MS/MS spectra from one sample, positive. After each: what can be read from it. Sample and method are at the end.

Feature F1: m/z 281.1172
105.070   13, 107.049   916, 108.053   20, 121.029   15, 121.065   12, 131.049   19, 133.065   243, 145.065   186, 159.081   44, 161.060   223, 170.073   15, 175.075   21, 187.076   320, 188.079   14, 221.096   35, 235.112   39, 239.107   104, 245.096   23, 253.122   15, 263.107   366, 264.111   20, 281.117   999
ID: Composition C18H17O3+; not identified further. (p = 1.00). Elutes at 195 s.
Assigned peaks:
- 107.049: C7H7O+
- 133.065: C9H9O+
- 145.065: C10H9O+
- 159.081: C11H11O+
- 161.060: C10H9O2+
- 187.076: C12H11O2+ loss of C6H6O
- 235.112: C17H15O+ loss of CH2O2
- 239.107: C16H15O2+ loss of C2H2O
- 263.107: C18H15O2+ loss of H2O
- 281.117: C18H17O3+ (precursor)

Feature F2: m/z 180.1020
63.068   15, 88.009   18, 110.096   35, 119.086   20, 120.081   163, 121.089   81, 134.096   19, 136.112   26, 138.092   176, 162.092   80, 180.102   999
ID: Composition C10H14NO2+; not identified further. (p = 0.99). Elutes at 207 s.
Assigned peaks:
- 110.096: C7H12N+ loss of C3H2O2
- 119.086: C9H11+ loss of CH3NO2
- 120.081: C8H10N+ loss of C2H4O2
- 121.089: C8H11N+•
- 134.096: C9H12N+ loss of CH2O2
- 136.112: C9H14N+ loss of CO2
- 138.092: C8H12NO+ loss of C2H2O
- 162.092: C10H12NO+ loss of H2O
- 180.102: C10H14NO2+ (precursor)

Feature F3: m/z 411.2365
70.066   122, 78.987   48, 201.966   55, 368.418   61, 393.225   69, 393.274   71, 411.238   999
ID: No confident match or formula. Elutes at 200 s.

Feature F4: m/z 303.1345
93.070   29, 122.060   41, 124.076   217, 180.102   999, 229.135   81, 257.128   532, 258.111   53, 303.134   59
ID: Ion C16H19N2O4+, likely [M+H]+ of C16H18N2O4; structure open. (p = 0.91). Elutes at 200 s.
Ranked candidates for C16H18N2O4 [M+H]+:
- C=CC1=C(C)C(=CC2=C(C)C(CCC(=O)O)C(=O)N2)NC1=O 0.17
- none of these 0.83
Assigned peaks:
- 122.060: C7H8NO+
- 124.076: C7H10NO+
- 180.102: C10H14NO2+
- 229.135: C14H17N2O+ loss of C2H2O3
- 257.128: C15H17N2O2+ loss of CH2O2
- 303.134: C16H19N2O4+ (precursor)

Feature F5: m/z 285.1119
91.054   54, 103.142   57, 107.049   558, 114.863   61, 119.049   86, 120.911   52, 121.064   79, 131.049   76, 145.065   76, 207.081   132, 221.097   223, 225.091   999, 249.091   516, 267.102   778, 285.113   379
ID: Ion C17H17O4+, likely [M+H]+ of C17H16O4; structure open. (p = 0.94). Elutes at 197 s.
Assigned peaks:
- 91.054: C7H7+
- 107.049: C7H7O+
- 119.049: C8H7O+
- 121.064: C8H9O+
- 131.049: C9H7O+
- 145.065: C10H9O+
- 207.081: C15H11O+ loss of C2H6O3
- 221.097: C16H13O+ loss of CH2O2 + H2O
- 225.091: C15H13O2+ loss of C2H4O2
- 249.091: C17H13O2+ loss of 2 H2O
- 267.102: C17H15O3+ loss of H2O
- 285.113: C17H17O4+ (precursor)

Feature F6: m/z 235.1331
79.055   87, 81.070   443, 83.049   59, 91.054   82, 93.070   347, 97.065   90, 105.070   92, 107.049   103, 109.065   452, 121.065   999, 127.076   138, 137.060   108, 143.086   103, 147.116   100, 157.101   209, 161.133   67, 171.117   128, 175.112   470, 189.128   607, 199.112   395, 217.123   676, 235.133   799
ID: Composition C14H19O3+; not identified further. (p = 1.00). Elutes at 195 s.
Assigned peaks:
- 79.055: C6H7+
- 81.070: C6H9+
- 83.049: C5H7O+
- 91.054: C7H7+
- 93.070: C7H9+
- 97.065: C6H9O+
- 105.070: C8H9+
- 107.049: C7H7O+
- 109.065: C7H9O+
- 121.065: C8H9O+
- 127.076: C7H11O2+
- 137.060: C8H9O2+ loss of C6H10O
- 143.086: C11H11+ loss of C3H8O3
- 147.116: C11H15+ loss of C3H4O3
- 157.101: C12H13+ loss of C2H6O3
- 161.133: C12H17+ loss of C2H2O3
- 171.117: C13H15+ loss of CH2O2 + H2O
- 175.112: C12H15O+ loss of C2H4O2
- 189.128: C13H17O+ loss of CH2O2
- 199.112: C14H15O+ loss of 2 H2O
- 217.123: C14H17O2+ loss of H2O
- 235.133: C14H19O3+ (precursor)

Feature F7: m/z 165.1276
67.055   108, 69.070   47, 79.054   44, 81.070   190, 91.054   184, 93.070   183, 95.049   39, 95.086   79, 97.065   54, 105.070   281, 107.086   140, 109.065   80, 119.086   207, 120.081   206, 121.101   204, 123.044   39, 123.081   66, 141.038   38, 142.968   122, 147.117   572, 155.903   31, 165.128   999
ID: Level 4: C11H17O+. Elutes at 202 s.
Assigned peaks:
- 67.055: C5H7+ loss of C6H10O
- 69.070: C5H9+ loss of C6H8O
- 79.054: C6H7+ loss of C5H10O
- 81.070: C6H9+ loss of C5H8O
- 91.054: C7H7+ loss of C4H10O
- 93.070: C7H9+ loss of C4H8O
- 95.049: C6H7O+ loss of C5H10
- 95.086: C7H11+ loss of C4H6O
- 97.065: C6H9O+ loss of C5H8
- 105.070: C8H9+ loss of C3H8O
- 107.086: C8H11+ loss of C3H6O
- 109.065: C7H9O+ loss of C4H8
- 119.086: C9H11+ loss of C2H6O
- 121.101: C9H13+ loss of C2H4O
- 123.081: C8H11O+ loss of C3H6
- 147.117: C11H15+ loss of H2O
- 165.128: C11H17O+ (precursor)

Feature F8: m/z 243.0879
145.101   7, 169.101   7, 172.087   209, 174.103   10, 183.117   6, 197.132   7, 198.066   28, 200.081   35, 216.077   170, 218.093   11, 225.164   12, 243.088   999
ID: Best structure, with high confidence: lumichrome, Cc1cc2nc3[nH]c(=O)[nH]c(=O)c3nc2cc1C (C12H10N4O2, [M+H]+). (p = 0.95). Elutes at 194 s.
Ranked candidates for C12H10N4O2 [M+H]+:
- lumichrome, Cc1cc2nc3[nH]c(=O)[nH]c(=O)c3nc2cc1C 0.95
- none of these 0.05
Assigned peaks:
- 172.087: C10H10N3+ loss of C2HNO2
- 198.066: C11H8N3O+ loss of CH3NO
- 216.077: C11H10N3O2+ loss of HCN
- 243.088: C12H11N4O2+ (precursor)

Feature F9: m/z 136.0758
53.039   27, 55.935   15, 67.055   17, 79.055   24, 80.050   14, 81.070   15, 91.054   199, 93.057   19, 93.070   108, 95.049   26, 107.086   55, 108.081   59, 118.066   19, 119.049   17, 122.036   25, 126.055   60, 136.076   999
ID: Composition C8H10NO+; not identified further. (p = 1.00). Elutes at 191 s.
Assigned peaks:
- 53.039: C4H5+ loss of C4H5NO
- 67.055: C5H7+ loss of C3H3NO
- 79.055: C6H7+ loss of C2H3NO
- 80.050: C5H6N+ loss of C3H4O
- 81.070: C6H9+ loss of C2HNO
- 91.054: C7H7+ loss of CH3NO
- 93.070: C7H9+ loss of HNCO
- 95.049: C6H7O+ loss of C2H3N
- 108.081: C7H10N+ loss of CO
- 118.066: C8H8N+ loss of H2O
- 119.049: C8H7O+ loss of NH3
- 136.076: C8H10NO+ (precursor)

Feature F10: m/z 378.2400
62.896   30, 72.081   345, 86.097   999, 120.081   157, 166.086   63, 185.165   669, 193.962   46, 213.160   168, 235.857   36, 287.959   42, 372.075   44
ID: Ion C20H32N3O4+, likely [M+H]+ of C20H31N3O4; structure open. Class: Polypeptides. (p = 0.99). Elutes at 184 s.
Ranked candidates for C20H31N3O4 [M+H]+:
- Ile-Val-Phe, CCC(C)C(N)C(=O)NC(C(=O)NC(Cc1ccccc1)C(=O)O)C(C)C 0.44
- Leu-Val-Phe, CC(C)CC(N)C(=O)NC(C(=O)NC(Cc1ccccc1)C(=O)O)C(C)C 0.04
- Val-Ile-Phe, CCC(C)C(NC(=O)C(N)C(C)C)C(=O)NC(Cc1ccccc1)C(=O)O 0.03
- none of these 0.49
Assigned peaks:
- 72.081: C4H10N+
- 86.097: C5H12N+
- 120.081: C8H10N+
- 166.086: C9H12NO2+
- 185.165: C10H21N2O+
- 213.160: C11H21N2O2+

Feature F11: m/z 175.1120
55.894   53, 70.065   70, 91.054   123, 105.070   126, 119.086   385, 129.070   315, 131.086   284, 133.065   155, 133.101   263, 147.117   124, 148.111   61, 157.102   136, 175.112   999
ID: Level 4: C12H15O+. Elutes at 203 s.
Assigned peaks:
- 91.054: C7H7+ loss of C5H8O
- 105.070: C8H9+ loss of C4H6O
- 119.086: C9H11+ loss of C3H4O
- 129.070: C10H9+ loss of C2H6O
- 131.086: C10H11+ loss of C2H4O
- 133.065: C9H9O+ loss of C3H6
- 133.101: C10H13+ loss of C2H2O
- 147.117: C11H15+ loss of CO
- 157.102: C12H13+ loss of H2O
- 175.112: C12H15O+ (precursor)

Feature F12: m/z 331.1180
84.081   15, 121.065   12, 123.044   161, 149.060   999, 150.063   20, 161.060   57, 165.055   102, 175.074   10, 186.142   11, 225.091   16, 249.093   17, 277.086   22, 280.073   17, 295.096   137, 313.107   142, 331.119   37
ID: Ion C18H19O6+, likely [M+H]+ of C18H18O6; structure open. (p = 0.99). Elutes at 180 s.
Ranked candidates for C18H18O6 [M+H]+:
- 3,4-bis[(3,4-dihydroxyphenyl)methyl]oxolan-2-one, O=C1OCC(Cc2ccc(O)c(O)c2)C1Cc1ccc(O)c(O)c1 0.13
- O=C1OCC(Cc2cc(O)cc(O)c2)C1Cc1cc(O)cc(O)c1 (in silico) 0.06
- none of these 0.81
Assigned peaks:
- 123.044: C7H7O2+
- 149.060: C9H9O2+
- 161.060: C10H9O2+
- 165.055: C9H9O3+
- 295.096: C18H15O4+ loss of 2 H2O
- 313.107: C18H17O5+ loss of H2O
- 331.119: C18H19O6+ (precursor)

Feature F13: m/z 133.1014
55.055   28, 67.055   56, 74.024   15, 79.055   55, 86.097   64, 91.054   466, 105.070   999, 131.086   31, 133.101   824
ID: Composition C10H13+; not identified further. (p = 1.00). Elutes at 192 s.
Assigned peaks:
- 67.055: C5H7+ loss of C5H6
- 79.055: C6H7+ loss of C4H6
- 91.054: C7H7+ loss of C3H6
- 105.070: C8H9+ loss of C2H4
- 133.101: C10H13+ (precursor)

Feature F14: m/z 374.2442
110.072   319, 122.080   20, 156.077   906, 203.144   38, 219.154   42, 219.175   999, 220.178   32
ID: Ion C21H32N3O3+, likely [M+H]+ of C21H31N3O3; structure open. (p = 0.98). Elutes at 207 s.
Ranked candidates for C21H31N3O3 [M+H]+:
- CC(C)(C)c1cc(CNC(Cc2cnc[nH]2)C(=O)O)cc(C(C)(C)C)c1O (in silico) 0.20
- none of these 0.80
Assigned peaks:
- 110.072: C5H8N3+
- 156.077: C6H10N3O2+
- 219.175: C15H23O+

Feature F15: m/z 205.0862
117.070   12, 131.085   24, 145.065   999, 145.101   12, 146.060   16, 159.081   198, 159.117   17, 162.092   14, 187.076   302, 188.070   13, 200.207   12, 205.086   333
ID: Composition C12H13O3+; not identified further. (p = 1.00). Elutes at 197 s.
Assigned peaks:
- 145.065: C10H9O+ loss of C2H4O2
- 159.081: C11H11O+ loss of CH2O2
- 187.076: C12H11O2+ loss of H2O
- 205.086: C12H13O3+ (precursor)

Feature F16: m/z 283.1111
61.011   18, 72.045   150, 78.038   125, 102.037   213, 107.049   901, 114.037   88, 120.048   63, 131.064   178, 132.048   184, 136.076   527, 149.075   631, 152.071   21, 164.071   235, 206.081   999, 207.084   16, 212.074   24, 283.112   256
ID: Ion C13H19N2O3S+, likely [M+H]+ of C13H18N2O3S; structure open. (p = 1.00). Elutes at 194 s.
Ranked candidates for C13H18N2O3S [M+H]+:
- O=C(CCN=C(O)Cc1ccc(O)cc1)NCCS (in silico) 0.12
- none of these 0.88
Assigned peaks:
- 72.045: C3H6NO+
- 78.038: C2H8NS+
- 102.037: C4H8NS+
- 107.049: C7H7O+
- 114.037: C5H8NS+
- 120.048: C4H10NOS+
- 131.064: C5H11N2S+
- 132.048: C5H10NOS+
- 136.076: C8H10NO+
- 149.075: C5H13N2OS+
- 164.071: C9H10NO2+
- 206.081: C11H12NO3+ loss of C2H7NS
- 283.112: C13H19N2O3S+ (precursor)

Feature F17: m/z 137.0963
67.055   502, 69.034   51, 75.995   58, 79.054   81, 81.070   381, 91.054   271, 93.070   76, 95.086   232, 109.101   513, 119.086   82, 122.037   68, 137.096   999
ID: Composition C9H13O+; not identified further. (p = 1.00). Elutes at 209 s.
Assigned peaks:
- 67.055: C5H7+ loss of C4H6O
- 69.034: C4H5O+ loss of C5H8
- 79.054: C6H7+ loss of C3H6O
- 81.070: C6H9+ loss of C3H4O
- 91.054: C7H7+ loss of C2H6O
- 93.070: C7H9+ loss of C2H4O
- 95.086: C7H11+ loss of C2H2O
- 109.101: C8H13+ loss of CO
- 119.086: C9H11+ loss of H2O
- 137.096: C9H13O+ (precursor)

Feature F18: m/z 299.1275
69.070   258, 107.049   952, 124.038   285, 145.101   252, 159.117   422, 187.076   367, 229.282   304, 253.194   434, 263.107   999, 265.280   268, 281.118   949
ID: Ion C18H19O4+, likely [M+H]+ of C18H18O4; structure open. (p = 0.70). Elutes at 198 s.
Ranked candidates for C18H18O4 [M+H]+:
- Enterolactone, O=C1OCC(Cc2cccc(O)c2)C1Cc1cccc(O)c1 0.25
- Oc1ccc(C2Oc3ccc(O)cc3C3CC(O)CC32)cc1 0.06
- none of these 0.69
Assigned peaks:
- 69.070: C5H9+
- 107.049: C7H7O+
- 145.101: C11H13+
- 159.117: C12H15+
- 187.076: C12H11O2+
- 263.107: C18H15O2+ loss of 2 H2O
- 281.118: C18H17O3+ loss of H2O

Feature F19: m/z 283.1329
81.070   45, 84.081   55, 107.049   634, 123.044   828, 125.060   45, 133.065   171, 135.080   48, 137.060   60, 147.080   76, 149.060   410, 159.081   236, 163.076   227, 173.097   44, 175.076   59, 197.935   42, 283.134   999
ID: Composition C18H19O3+; not identified further. (p = 0.99). Elutes at 186 s.
Assigned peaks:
- 81.070: C6H9+
- 107.049: C7H7O+
- 123.044: C7H7O2+
- 125.060: C7H9O2+
- 133.065: C9H9O+
- 135.080: C9H11O+
- 137.060: C8H9O2+
- 147.080: C10H11O+
- 149.060: C9H9O2+
- 159.081: C11H11O+
- 163.076: C10H11O2+
- 173.097: C12H13O+
- 175.076: C11H11O2+
- 283.134: C18H19O3+ (precursor)

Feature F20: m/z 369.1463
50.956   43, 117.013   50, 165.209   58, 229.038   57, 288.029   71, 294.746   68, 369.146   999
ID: No confident match or formula. Elutes at 193 s.

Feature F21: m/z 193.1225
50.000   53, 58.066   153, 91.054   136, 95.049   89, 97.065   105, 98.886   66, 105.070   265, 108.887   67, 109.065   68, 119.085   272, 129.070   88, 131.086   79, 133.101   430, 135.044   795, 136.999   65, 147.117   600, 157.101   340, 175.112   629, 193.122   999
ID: Composition C12H17O2+; not identified further. (p = 1.00). Elutes at 203 s.
Assigned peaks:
- 91.054: C7H7+
- 95.049: C6H7O+ loss of C6H10O
- 97.065: C6H9O+ loss of C6H8O
- 105.070: C8H9+ loss of C4H8O2
- 109.065: C7H9O+ loss of C5H8O
- 119.085: C9H11+ loss of C3H6O2
- 129.070: C10H9+ loss of C2H8O2
- 131.086: C10H11+ loss of C2H6O2
- 133.101: C10H13+ loss of C2H4O2
- 135.044: C8H7O2+ loss of C4H10
- 147.117: C11H15+ loss of CH2O2
- 157.101: C12H13+ loss of 2 H2O
- 175.112: C12H15O+ loss of H2O
- 193.122: C12H17O2+ (precursor)

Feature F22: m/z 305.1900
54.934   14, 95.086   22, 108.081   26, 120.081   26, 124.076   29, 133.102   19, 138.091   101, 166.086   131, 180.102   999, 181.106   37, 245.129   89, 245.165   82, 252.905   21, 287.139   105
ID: Not annotated. Elutes at 203 s.

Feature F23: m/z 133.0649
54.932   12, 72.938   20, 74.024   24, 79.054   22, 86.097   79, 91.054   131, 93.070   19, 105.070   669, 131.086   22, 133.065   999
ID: C9H8O, seen as [M+H]+. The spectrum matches cinnamaldehyde, O=CC=Cc1ccccc1 (MSI level 2). Elutes at 194 s.
Assigned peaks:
- 79.054: C6H7+ (piece *c1ccccc1)
- 91.054: C7H7+ benzyl/tropylium
- 105.070: C8H9+ loss of CO
- 133.065: C9H9O+ (precursor)

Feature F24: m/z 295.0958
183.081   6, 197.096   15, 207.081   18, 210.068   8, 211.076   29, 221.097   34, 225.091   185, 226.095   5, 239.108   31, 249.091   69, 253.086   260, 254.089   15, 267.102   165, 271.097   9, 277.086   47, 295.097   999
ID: Composition C18H15O4+; not identified further. (p = 1.00). Elutes at 203 s.
Assigned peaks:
- 197.096: C14H13O+ loss of C4H2O3
- 207.081: C15H11O+ loss of C3H4O3
- 211.076: C14H11O2+ loss of C4H4O2
- 221.097: C16H13O+ loss of C2H2O3
- 225.091: C15H13O2+ loss of C3H2O2
- 249.091: C17H13O2+ loss of CH2O2
- 253.086: C16H13O3+ loss of C2H2O
- 267.102: C17H15O3+ loss of CO
- 277.086: C18H13O3+ loss of H2O
- 295.097: C18H15O4+ (precursor)

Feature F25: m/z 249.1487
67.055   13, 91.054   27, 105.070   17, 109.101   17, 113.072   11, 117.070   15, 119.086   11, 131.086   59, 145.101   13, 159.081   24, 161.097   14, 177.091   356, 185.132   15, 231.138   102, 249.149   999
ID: Composition C15H21O3+; not identified further. (p = 1.00). Elutes at 188 s.
Assigned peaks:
- 91.054: C7H7+
- 105.070: C8H9+
- 109.101: C8H13+
- 117.070: C9H9+
- 131.086: C10H11+
- 159.081: C11H11O+ loss of C4H10O2
- 177.091: C11H13O2+ loss of C4H8O
- 185.132: C14H17+ loss of CH2O2 + H2O
- 231.138: C15H19O2+ loss of H2O
- 249.149: C15H21O3+ (precursor)

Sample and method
Sample origin: Mus musculus
Mass spectrometer: Q Exactive
Study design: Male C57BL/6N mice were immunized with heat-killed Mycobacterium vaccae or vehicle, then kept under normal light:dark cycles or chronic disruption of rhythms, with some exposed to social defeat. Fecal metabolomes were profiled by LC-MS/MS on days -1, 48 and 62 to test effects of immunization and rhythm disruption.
Social defeat: SD
Material: feces
Method: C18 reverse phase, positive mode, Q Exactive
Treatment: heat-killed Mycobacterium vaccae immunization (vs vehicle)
Time: day 62
Latitude and longitude as deposited: 40.10 N, 107.25 W
Setting: normal light:dark cycle
Strain: C57BL/6N
Data set: ONR Primary - Stool
